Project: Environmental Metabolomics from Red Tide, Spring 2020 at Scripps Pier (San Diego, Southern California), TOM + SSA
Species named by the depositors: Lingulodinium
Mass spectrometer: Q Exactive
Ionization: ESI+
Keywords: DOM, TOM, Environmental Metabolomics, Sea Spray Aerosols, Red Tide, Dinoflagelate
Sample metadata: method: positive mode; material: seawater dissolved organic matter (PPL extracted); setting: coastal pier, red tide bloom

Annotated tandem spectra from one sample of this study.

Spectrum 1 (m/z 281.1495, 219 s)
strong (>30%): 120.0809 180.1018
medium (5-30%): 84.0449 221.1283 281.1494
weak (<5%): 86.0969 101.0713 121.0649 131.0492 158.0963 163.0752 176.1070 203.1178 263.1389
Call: Ion C14H21N2O4+, likely [M+H]+ of C14H20N2O4; structure open. Likely class: Carboxylic acids and derivatives. Estimated probability 0.98.
Structure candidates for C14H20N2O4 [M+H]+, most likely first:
- COC(=O)C(Cc1ccccc1)NC(=O)C(N)C(C)O (in silico): 0.17
- other: 0.83

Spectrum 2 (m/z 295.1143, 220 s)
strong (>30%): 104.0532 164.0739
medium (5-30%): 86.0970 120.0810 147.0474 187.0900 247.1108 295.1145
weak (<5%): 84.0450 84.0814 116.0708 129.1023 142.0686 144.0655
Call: Ion C11H23N2O3S2+, likely [M+H]+ of C11H22N2O3S2; structure open. Likely class: Carboxylic acids and derivatives. Estimated probability 0.99.
Structure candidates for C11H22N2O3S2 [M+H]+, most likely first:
- COC(=O)C(CCSC)NC(=O)C(N)CCSC (in silico): 0.19
- other: 0.81

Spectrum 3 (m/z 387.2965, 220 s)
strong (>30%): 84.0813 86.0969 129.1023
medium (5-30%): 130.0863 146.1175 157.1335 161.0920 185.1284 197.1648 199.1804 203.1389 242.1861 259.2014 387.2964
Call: Ion C19H39N4O4+, likely [M+H]+ of C19H38N4O4; structure open. Likely class: Polypeptides. Estimated probability 0.97.

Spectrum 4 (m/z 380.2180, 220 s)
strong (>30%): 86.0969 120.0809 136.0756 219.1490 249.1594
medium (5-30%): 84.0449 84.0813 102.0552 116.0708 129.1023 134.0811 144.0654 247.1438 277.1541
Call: Ion C19H30N3O5+, likely [M+H]+ of C19H29N3O5; structure open. Estimated probability 0.97.

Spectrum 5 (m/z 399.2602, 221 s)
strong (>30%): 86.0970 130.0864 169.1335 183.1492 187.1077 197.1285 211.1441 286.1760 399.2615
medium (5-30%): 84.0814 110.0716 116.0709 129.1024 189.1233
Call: Ion C19H35N4O5+, likely [M+H]+ of C19H34N4O5; structure open. Estimated probability 0.93.

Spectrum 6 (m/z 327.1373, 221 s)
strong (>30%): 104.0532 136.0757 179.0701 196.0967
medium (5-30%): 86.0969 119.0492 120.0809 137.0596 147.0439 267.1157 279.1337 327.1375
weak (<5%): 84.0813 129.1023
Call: Ion C15H23N2O4S+, likely [M+H]+ of C15H22N2O4S; structure open. Estimated probability 1.00.
Structure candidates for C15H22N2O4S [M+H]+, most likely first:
- COC(=O)C(Cc1ccc(O)cc1)NC(=O)C(N)CCSC (in silico): 0.18
- other: 0.82

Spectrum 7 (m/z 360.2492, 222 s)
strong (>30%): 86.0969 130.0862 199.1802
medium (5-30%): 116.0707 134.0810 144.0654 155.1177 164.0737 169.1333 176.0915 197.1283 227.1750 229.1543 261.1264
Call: Ion C17H34N3O5+, likely [M+H]+ of C17H33N3O5; structure open. Estimated probability 0.99.

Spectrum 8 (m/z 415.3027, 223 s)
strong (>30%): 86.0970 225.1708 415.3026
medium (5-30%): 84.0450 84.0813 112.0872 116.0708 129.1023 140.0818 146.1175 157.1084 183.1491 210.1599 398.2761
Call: Ion C19H39N6O4+, likely [M+H]+ of C19H38N6O4; structure open. Likely class: Polypeptides. Estimated probability 0.99.
